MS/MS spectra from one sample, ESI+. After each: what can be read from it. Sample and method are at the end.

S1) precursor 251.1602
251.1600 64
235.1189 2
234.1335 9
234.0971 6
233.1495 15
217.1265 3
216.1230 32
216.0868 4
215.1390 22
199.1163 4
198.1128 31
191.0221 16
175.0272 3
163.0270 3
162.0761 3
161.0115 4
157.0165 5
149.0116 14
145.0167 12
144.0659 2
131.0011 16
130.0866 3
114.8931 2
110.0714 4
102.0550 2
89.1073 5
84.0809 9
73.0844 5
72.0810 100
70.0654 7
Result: Ion C10H23N2O5+, likely [M+H]+ of C10H22N2O5; structure open. RT 0.2 min.
Ranked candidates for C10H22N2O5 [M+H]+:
NCCCCNCC(=O)C(O)C(O)C(O)CO (in silico): 0.05
NCCCCNC1C(O)OC(CO)C(O)C1O (in silico): 0.04
NCCCCNCC1(O)OC(CO)C(O)C1O (in silico): 0.04
NCCCCNC(C=O)C(O)C(O)C(O)CO (in silico): 0.03
something else: 0.84

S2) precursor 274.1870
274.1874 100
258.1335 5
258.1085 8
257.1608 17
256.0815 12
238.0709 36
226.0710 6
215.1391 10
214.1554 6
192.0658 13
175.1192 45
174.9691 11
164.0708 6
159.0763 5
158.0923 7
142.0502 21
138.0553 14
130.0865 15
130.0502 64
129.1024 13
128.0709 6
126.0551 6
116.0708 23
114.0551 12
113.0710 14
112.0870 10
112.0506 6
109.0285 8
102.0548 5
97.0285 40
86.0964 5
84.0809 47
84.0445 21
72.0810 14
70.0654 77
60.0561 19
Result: Ion C11H24N5O3+, likely [M+H]+ of C11H23N5O3; structure open. RT 0.3 min.

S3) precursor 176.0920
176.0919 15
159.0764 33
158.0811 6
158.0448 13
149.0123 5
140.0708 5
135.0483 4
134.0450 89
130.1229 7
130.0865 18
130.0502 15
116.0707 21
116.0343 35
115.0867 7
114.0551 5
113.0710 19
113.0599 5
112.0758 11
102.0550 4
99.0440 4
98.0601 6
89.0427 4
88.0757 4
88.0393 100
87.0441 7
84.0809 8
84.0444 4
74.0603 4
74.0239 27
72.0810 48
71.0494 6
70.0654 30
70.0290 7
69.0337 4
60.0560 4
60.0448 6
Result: Ion C7H14NO4+, likely [M+H]+ of C7H13NO4; structure open. RT 0.3 min.

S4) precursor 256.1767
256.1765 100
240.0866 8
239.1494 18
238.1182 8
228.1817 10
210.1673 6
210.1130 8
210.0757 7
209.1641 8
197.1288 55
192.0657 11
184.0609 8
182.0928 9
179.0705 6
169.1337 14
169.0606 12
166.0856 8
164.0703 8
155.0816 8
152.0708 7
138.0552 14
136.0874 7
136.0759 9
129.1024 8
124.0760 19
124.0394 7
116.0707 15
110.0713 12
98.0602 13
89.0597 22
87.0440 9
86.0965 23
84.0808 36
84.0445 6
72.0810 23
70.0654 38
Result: Best ion formula, uncertain: C11H22N5O2+. RT 0.5 min.

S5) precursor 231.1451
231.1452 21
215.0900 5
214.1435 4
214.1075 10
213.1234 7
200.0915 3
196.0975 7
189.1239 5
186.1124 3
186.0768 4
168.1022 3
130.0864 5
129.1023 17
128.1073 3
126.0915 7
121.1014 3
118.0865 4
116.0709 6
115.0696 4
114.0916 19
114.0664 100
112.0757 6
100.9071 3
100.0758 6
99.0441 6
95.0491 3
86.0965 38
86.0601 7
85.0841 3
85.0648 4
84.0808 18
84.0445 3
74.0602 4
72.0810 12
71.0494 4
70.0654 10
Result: Ion C9H19N4O3+, likely [M+H]+ of C9H18N4O3; structure open. RT 0.5 min.
Ranked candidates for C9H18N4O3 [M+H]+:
CC(C)C(NC(=O)CN(C)C(=N)N)C(=O)O: 0.19
CC(NC(=N)N)C(=O)NC(C(=O)O)C(C)C (in silico): 0.05
something else: 0.76

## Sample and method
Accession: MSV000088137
